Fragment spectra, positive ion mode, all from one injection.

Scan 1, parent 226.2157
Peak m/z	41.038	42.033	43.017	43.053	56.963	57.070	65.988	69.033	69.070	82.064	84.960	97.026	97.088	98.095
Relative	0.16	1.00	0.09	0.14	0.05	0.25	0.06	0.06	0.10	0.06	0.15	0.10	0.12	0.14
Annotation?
Likely formula C14H27NO ([M+H]+, ion C14H28NO+). (p = 0.93). Elutes at 4.2 min.
Annotated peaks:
98.095: C6H12N+
82.064: C5H8N+
69.070: C5H9+
69.033: C4H5O+
57.070: C4H9+
43.053: C3H7+
43.017: C2H3O+
42.033: C2H4N+
41.038: C3H5+

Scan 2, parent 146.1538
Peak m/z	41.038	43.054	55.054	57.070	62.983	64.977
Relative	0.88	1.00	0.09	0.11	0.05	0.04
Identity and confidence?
Composition C8H20NO+; not identified further. (p = 1.00). Elutes at 4.2 min.
Annotated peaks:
57.070: C4H9+
55.054: C4H7+
43.054: C3H7+
41.038: C3H5+

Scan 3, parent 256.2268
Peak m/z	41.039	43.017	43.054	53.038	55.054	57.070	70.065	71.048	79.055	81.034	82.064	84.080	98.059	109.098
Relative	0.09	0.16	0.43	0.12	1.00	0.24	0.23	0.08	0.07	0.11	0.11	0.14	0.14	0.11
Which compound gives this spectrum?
Likely formula C15H29NO2 ([M+H]+, ion C15H30NO2+). (p = 0.93). Elutes at 4.2 min.
Annotated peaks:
98.059: C5H8NO+
84.080: C5H10N+
81.034: C5H5O+
79.055: C6H7+
71.048: C4H7O+
70.065: C4H8N+
57.070: C4H9+
55.054: C4H7+
53.038: C4H5+
43.054: C3H7+
43.017: C2H3O+
41.039: C3H5+

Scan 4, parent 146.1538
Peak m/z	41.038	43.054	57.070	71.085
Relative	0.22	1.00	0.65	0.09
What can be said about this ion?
Composition C8H20NO+; not identified further. (p = 1.00). Elutes at 4.2 min.
Annotated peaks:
71.085: C5H11+
57.070: C4H9+
43.054: C3H7+
41.038: C3H5+

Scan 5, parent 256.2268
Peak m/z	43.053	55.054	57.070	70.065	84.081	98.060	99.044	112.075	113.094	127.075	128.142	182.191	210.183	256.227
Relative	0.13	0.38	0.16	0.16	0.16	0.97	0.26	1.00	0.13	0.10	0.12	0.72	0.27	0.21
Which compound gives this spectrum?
Likely formula C15H29NO2 ([M+H]+, ion C15H30NO2+). (p = 0.95). Elutes at 4.2 min.
Annotated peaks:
256.227: precursor
182.191: C12H24N+
127.075: C7H11O2+
112.075: C6H10NO+
99.044: C5H7O2+
98.060: C5H8NO+
84.081: C5H10N+
70.065: C4H8N+
57.070: C4H9+
55.054: C4H7+
43.053: C3H7+

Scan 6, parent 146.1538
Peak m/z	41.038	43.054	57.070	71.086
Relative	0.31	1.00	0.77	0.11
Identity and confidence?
Composition C8H20NO+; not identified further. (p = 1.00). Elutes at 4.2 min.
Annotated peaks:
71.086: C5H11+
57.070: C4H9+
43.054: C3H7+
41.038: C3H5+

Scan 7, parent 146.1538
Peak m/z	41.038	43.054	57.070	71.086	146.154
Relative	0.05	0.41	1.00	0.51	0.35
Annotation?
Composition C8H20NO+; not identified further. (p = 1.00). Elutes at 4.2 min.
Annotated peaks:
146.154: precursor
71.086: C5H11+
57.070: C4H9+
43.054: C3H7+
41.038: C3H5+

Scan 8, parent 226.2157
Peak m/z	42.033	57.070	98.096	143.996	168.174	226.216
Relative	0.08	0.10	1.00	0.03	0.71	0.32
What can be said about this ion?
Composition C14H28NO+; not identified further. Class: Piperidines. (p = 1.00). Elutes at 4.2 min.
Annotated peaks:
226.216: precursor
168.174: C11H22N+
98.096: C6H12N+
57.070: C4H9+
42.033: C2H4N+

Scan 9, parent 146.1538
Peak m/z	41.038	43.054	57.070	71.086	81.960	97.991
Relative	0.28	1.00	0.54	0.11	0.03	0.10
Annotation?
Composition C8H20NO+; not identified further. (p = 1.00). Elutes at 4.3 min.
Annotated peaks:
71.086: C5H11+
57.070: C4H9+
43.054: C3H7+
41.038: C3H5+

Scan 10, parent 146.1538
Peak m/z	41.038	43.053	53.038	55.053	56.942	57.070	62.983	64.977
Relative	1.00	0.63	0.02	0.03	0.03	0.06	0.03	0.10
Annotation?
Composition C8H20NO+; not identified further. (p = 1.00). Elutes at 4.2 min.
Annotated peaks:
57.070: C4H9+
43.053: C3H7+
41.038: C3H5+

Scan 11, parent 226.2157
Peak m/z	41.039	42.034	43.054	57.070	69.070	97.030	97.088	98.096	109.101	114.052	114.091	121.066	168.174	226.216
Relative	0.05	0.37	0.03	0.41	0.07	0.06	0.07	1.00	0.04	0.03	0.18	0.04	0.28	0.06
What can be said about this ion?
Likely formula C14H27NO ([M+H]+, ion C14H28NO+). (p = 0.95). Elutes at 4.2 min.
Annotated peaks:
226.216: precursor
168.174: C11H22N+
114.091: C6H12NO+
98.096: C6H12N+
69.070: C5H9+
57.070: C4H9+
42.034: C2H4N+
41.039: C3H5+
Chance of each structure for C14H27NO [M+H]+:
1-(1-pentan-3-ylazepan-2-yl)propan-2-one, CCC(CC)N1CCCCCC1CC(C)=O, p=0.10
1-(1-pentan-2-ylazepan-2-yl)propan-2-one, CCCC(C)N1CCCCCC1CC(C)=O, p=0.06
other, p=0.84

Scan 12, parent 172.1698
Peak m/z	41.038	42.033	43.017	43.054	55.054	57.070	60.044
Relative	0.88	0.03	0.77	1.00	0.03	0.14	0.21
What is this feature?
Level 3: related to the [M+H]+ ion of N-Octyl-2-pyrrolidone, CCCCCCCCN1CCCC1=O, with -C2H2 (-26.0157 Da). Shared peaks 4, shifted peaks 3. That gives C10H21NO ([M+H]+). Probably C2H2 fewer; the site is not known. The link is tentative. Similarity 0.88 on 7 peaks. Elutes at 4.3 min.
Annotated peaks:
60.044: C2H6NO+
57.070: C4H9+
55.054: C4H7+
43.054: C3H7+
43.017: C2H3O+
42.033: C2H4N+
41.038: C3H5+

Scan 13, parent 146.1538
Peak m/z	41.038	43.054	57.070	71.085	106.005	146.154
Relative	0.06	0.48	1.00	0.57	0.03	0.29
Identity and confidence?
Composition C8H20NO+; not identified further. Class: Organonitrogen compounds. (p = 1.00). Elutes at 4.2 min.
Annotated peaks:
146.154: precursor
71.085: C5H11+
57.070: C4H9+
43.054: C3H7+
41.038: C3H5+

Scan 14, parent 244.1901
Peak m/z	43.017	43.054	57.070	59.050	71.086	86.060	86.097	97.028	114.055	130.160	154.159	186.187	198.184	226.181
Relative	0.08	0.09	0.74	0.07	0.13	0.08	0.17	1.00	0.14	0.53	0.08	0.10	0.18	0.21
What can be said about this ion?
Likely formula C13H25NO3 ([M+H]+, ion C13H26NO3+). (p = 0.95). Elutes at 4.2 min.
Annotated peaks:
226.181: C13H24NO2+
198.184: C12H24NO+
154.159: C10H20N+
130.160: C8H20N+
114.055: C5H8NO2+
97.028: C5H5O2+
86.097: C5H12N+
86.060: C4H8NO+
71.086: C5H11+
59.050: C3H7O+
57.070: C4H9+
43.054: C3H7+
43.017: C2H3O+
Chance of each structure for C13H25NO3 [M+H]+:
5-(octylamino)-5-oxopentanoic acid, CCCCCCCCNC(=O)CCCC(=O)O, p=0.15
other, p=0.85

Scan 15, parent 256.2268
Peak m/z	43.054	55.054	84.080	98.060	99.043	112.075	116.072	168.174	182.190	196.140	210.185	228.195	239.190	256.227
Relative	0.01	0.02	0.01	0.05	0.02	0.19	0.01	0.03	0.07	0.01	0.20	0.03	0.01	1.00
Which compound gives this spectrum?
Likely formula C15H29NO2 ([M+H]+, ion C15H30NO2+). (p = 0.98). Elutes at 4.2 min.
Annotated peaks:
256.227: precursor
228.195: C13H26NO2+
210.185: C13H24NO+
182.190: C12H24N+
168.174: C11H22N+
112.075: C6H10NO+
99.043: C5H7O2+
98.060: C5H8NO+
84.080: C5H10N+
55.054: C4H7+
43.054: C3H7+
Chance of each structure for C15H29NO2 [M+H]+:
CCCCCCCCNC(=CC(=O)OCC)CC (in silico), p=0.07
CCCCCCCCNC(C)=C(C)C(=O)OCC (in silico), p=0.03
other, p=0.90

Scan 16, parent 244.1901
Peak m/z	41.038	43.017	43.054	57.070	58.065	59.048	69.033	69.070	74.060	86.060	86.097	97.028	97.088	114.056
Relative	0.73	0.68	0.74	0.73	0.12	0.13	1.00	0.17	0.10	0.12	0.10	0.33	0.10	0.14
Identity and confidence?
Likely formula C13H25NO3 ([M+H]+, ion C13H26NO3+). (p = 0.94). Elutes at 4.2 min.
Annotated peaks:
97.028: C5H5O2+
86.097: C5H12N+
86.060: C4H8NO+
74.060: C3H8NO+
69.070: C5H9+
69.033: C4H5O+
58.065: C3H8N+
57.070: C4H9+
43.054: C3H7+
43.017: C2H3O+
41.038: C3H5+

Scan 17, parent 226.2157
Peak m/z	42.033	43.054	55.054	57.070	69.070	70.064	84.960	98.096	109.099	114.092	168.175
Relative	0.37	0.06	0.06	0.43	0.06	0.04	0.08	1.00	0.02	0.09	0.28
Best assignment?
Likely formula C14H27NO ([M+H]+, ion C14H28NO+). Class: Piperidines. (p = 0.97). Elutes at 4.2 min.
Annotated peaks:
168.175: C11H22N+
114.092: C6H12NO+
98.096: C6H12N+
69.070: C5H9+
57.070: C4H9+
55.054: C4H7+
43.054: C3H7+
42.033: C2H4N+
Chance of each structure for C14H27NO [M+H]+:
1-(1-pentan-3-ylazepan-2-yl)propan-2-one, CCC(CC)N1CCCCCC1CC(C)=O, p=0.10
1-(1-pentan-2-ylazepan-2-yl)propan-2-one, CCCC(C)N1CCCCCC1CC(C)=O, p=0.06
other, p=0.84

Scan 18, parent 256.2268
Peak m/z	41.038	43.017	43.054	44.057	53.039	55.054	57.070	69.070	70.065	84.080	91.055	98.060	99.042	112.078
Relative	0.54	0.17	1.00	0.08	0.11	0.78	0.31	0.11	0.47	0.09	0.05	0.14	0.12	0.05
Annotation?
Likely formula C15H29NO2 ([M+H]+, ion C15H30NO2+). (p = 0.95). Elutes at 4.2 min.
Annotated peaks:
98.060: C5H8NO+
91.055: C7H7+
84.080: C5H10N+
70.065: C4H8N+
69.070: C5H9+
57.070: C4H9+
55.054: C4H7+
53.039: C4H5+
43.054: C3H7+
43.017: C2H3O+
41.038: C3H5+

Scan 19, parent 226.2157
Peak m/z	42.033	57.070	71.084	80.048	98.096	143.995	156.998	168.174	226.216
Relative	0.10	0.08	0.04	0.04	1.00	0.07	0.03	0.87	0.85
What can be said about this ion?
Composition C14H28NO+; not identified further. (p = 1.00). Elutes at 4.2 min.
Annotated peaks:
226.216: precursor
168.174: C11H22N+
98.096: C6H12N+
57.070: C4H9+
42.033: C2H4N+

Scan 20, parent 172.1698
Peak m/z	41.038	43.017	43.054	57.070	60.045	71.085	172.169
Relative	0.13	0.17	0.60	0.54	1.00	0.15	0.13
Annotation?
Likely formula C10H21NO ([M+H]+, ion C10H22NO+). (p = 0.99). Elutes at 4.3 min.
Annotated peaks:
172.169: precursor
71.085: C5H11+
60.045: C2H6NO+
57.070: C4H9+
43.054: C3H7+
43.017: C2H3O+
41.038: C3H5+
Chance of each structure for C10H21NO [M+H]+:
N-octylacetamide, CCCCCCCCNC(C)=O, p=0.33
N-(6-methylheptyl)acetamide, CC(=O)NCCCCCC(C)C, p=0.04
other, p=0.63

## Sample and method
Acquired on: 6540 Q-TOF LC/MS
Run type: blank
Title: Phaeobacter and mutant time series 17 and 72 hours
